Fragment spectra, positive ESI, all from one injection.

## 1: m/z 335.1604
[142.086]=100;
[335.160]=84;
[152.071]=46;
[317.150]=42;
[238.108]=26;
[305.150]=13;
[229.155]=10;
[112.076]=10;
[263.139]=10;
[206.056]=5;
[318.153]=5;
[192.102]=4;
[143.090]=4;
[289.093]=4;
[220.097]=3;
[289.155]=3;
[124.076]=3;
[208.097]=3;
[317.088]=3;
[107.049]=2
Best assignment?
C17H23N2O5+; most likely C17H22N2O5 as [M+H]+. No structure assigned. Confidence 0.99. Elutes at 2.2 min.

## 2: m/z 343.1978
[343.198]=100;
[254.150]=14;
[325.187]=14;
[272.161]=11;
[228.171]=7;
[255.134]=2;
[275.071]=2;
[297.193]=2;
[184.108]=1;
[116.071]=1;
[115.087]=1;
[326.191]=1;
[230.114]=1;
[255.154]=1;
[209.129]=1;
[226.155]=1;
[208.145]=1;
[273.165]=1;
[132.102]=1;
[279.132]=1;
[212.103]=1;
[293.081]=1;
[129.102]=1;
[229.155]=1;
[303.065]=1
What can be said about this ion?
Ion formula probably C15H27N4O5+. Confidence 0.81. Elutes at 2.1 min.

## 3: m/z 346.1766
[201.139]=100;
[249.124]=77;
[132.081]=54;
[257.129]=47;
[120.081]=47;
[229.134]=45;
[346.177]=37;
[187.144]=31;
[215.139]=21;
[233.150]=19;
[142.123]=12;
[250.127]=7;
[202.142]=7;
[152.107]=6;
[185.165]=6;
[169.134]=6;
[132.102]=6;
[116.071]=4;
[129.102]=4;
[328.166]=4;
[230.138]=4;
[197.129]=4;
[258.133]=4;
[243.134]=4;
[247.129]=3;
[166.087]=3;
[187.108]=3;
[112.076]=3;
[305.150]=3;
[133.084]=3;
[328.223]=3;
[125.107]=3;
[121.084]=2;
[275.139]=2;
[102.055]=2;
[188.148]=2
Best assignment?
Ion formula probably C18H24N3O4+. This ion alone may not settle the call. Confidence 0.79. Elutes at 2.1 min.

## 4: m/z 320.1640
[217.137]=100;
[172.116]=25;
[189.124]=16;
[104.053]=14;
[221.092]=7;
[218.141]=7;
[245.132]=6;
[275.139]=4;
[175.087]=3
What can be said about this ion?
C13H26N3O4S+; most likely C13H25N3O4S as [M+H]+. No structure assigned. Confidence 0.98. Elutes at 2.3 min.
Ranked candidates for C13H25N3O4S [M+H]+: Met-Leu-Gly, CSCCC(N)C(=O)NC(CC(C)C)C(=O)NCC(=O)O, p=0.11 | Met-Ile-Gly, CCC(C)C(NC(=O)C(N)CCSC)C(=O)NCC(=O)O, p=0.08 | something else, p=0.81

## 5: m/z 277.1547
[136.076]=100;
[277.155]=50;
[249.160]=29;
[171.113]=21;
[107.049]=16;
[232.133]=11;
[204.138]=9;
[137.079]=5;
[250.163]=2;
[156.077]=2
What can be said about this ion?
Tentative: Cyclo(Tyr-Leu) (C15H20N2O3, [M+H]+), CC(C)CC1NC(=O)C(Cc2ccc(O)cc2)NC1=O, or a close isomer. Elutes at 2.2 min.

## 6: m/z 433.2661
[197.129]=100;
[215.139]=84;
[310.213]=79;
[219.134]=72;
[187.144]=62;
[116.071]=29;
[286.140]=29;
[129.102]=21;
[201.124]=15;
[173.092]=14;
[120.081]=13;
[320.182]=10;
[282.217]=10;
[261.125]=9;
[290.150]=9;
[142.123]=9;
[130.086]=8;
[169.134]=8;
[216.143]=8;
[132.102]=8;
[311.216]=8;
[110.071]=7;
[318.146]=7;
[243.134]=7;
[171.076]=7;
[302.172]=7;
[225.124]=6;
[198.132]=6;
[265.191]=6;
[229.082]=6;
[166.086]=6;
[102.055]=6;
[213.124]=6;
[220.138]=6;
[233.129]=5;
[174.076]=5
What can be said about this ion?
C19H37N4O7+; most likely C19H36N4O7 as [M+H]+. No structure assigned. Confidence 0.98. Elutes at 2.0 min.

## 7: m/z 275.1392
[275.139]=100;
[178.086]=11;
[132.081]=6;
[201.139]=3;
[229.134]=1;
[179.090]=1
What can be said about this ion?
C15H19N2O3+; most likely C15H18N2O3 as [M+H]+. No structure assigned. Confidence 0.90. Elutes at 2.1 min.
Ranked candidates for C15H18N2O3 [M+H]+: O=C(O)C1Cc2ccccc2CN1C(=O)C1CCCN1, p=0.16 | O=C(O)C1c2ccccc2CCN1C(=O)C1CCCN1, p=0.05 | O=C(O)C1CCCN1C(=O)C1Cc2ccccc2CN1, p=0.03 | something else, p=0.76

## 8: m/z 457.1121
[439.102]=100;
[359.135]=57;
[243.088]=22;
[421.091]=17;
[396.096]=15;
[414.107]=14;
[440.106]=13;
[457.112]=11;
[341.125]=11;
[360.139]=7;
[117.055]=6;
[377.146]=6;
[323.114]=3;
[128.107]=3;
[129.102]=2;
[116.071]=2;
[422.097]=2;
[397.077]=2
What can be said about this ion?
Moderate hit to flavin mononucleotide, Cc1cc2nc3c(O)nc(=O)nc-3n(CC(O)C(O)C(O)COP(=O)(O)O)c2cc1C; C17H21N4O9P as [M+H]+. The formula is firmer than the structure. Elutes at 2.0 min.

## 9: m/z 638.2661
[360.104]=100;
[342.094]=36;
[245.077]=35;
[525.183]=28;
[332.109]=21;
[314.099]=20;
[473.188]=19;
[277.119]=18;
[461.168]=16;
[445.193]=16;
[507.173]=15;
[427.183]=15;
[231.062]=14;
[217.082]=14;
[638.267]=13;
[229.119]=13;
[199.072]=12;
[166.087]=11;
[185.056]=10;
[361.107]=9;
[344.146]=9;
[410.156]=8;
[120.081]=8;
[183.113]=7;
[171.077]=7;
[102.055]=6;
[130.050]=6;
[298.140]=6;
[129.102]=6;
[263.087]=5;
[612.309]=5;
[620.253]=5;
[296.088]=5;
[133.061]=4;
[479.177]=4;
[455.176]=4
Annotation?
C28H40N5O12+; most likely C28H39N5O12 as [M+H]+. No structure assigned. Confidence 0.99. Elutes at 2.4 min.

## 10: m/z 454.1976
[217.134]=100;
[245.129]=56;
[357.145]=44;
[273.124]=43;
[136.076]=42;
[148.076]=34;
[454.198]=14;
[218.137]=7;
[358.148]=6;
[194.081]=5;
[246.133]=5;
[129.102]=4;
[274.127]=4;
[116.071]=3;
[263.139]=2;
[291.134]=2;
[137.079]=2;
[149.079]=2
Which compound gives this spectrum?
C24H28N3O6+; most likely C24H27N3O6 as [M+H]+. No structure assigned. Confidence 0.97. Elutes at 2.1 min.

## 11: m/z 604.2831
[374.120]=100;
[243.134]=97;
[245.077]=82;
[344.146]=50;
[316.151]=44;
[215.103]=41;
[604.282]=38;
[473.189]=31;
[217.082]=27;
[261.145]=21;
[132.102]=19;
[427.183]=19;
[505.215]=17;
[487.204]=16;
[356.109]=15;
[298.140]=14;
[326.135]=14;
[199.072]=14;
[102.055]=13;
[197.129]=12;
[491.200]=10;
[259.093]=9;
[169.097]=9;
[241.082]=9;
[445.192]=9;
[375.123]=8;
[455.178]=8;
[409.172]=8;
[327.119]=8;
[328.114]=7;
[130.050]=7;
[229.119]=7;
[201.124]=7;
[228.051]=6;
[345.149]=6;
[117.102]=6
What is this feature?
C25H42N5O12+; most likely C25H41N5O12 as [M+H]+. No structure assigned. Confidence 1.00. Elutes at 2.0 min.

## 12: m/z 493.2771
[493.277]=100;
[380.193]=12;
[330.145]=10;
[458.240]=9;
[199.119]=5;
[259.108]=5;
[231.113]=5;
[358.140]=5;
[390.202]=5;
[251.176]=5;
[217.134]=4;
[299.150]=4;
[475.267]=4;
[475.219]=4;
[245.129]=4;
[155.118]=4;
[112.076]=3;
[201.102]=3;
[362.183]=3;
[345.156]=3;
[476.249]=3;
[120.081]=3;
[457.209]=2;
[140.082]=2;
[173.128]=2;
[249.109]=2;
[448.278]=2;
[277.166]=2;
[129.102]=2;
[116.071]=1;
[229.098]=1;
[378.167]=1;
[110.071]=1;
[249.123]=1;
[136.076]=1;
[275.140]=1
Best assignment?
C23H37N6O6+; most likely C23H36N6O6 as [M+H]+. No structure assigned. Confidence 0.90. Elutes at 2.3 min.

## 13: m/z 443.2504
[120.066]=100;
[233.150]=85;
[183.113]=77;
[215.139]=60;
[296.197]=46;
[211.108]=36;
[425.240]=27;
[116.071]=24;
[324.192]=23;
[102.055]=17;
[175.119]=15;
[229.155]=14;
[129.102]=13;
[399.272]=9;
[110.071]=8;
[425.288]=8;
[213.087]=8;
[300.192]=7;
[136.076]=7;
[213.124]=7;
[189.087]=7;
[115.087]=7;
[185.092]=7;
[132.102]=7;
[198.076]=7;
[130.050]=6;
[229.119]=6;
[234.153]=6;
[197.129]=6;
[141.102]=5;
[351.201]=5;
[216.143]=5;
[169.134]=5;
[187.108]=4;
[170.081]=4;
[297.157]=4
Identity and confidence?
C20H35N4O7+; most likely C20H34N4O7 as [M+H]+. No structure assigned. Confidence 0.92. Elutes at 2.4 min.

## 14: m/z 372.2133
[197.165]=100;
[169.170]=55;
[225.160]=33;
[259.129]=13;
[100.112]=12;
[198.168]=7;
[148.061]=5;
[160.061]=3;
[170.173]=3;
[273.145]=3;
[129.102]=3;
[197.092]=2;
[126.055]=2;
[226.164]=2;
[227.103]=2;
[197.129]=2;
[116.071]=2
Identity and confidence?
C17H30N3O6+; most likely C17H29N3O6 as [M+H]+. No structure assigned. Confidence 0.96. Elutes at 2.0 min.

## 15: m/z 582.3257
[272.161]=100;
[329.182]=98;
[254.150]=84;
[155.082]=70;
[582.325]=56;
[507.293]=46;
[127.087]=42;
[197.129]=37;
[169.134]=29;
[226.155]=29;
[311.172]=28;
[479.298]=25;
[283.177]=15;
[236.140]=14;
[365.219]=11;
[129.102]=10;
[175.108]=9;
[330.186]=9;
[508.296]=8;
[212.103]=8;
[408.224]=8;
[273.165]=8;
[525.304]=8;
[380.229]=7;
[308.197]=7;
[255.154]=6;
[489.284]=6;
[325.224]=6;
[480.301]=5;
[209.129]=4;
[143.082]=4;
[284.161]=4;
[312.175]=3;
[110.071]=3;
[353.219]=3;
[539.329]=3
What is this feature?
C26H44N7O8+; most likely C26H43N7O8 as [M+H]+. No structure assigned. Confidence 0.92. Elutes at 2.0 min.

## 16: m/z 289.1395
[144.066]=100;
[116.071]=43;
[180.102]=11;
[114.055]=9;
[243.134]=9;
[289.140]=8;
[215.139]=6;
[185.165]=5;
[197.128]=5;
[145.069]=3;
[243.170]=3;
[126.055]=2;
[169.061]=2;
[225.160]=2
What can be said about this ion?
C12H21N2O6+; most likely C12H20N2O6 as [M+H]+. No structure assigned. Confidence 0.99. Elutes at 2.1 min.

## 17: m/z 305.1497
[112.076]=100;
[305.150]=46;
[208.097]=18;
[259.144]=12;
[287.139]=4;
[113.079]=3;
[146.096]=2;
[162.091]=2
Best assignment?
The ion is C16H21N2O4+. Confidence 0.98. Elutes at 2.1 min.

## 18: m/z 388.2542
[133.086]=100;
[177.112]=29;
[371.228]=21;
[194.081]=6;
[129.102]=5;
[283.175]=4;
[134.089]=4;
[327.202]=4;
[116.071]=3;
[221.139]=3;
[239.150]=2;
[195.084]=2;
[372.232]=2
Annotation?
[M+NH4]+ of C16H34O9: Octaethylene glycol, OCCOCCOCCOCCOCCOCCOCCOCCO. Confidence 0.90. Elutes at 2.2 min.
Ranked candidates for C16H34O9 [M+NH4]+: Octaethylene glycol, OCCOCCOCCOCCOCCOCCOCCOCCO, p=0.90 | something else, p=0.10

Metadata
Species: Collimonas sp. OK412
MS platform: Q Exactive
Medium: R2A
Method: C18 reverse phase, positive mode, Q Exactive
Material: culture supernatant
Strain: Collimonas sp. OK412
Extract: methanol-water (1:1)
Title: Populus trees 153 microbial isolates
Keywords: Populus tree, Plant-microbiome
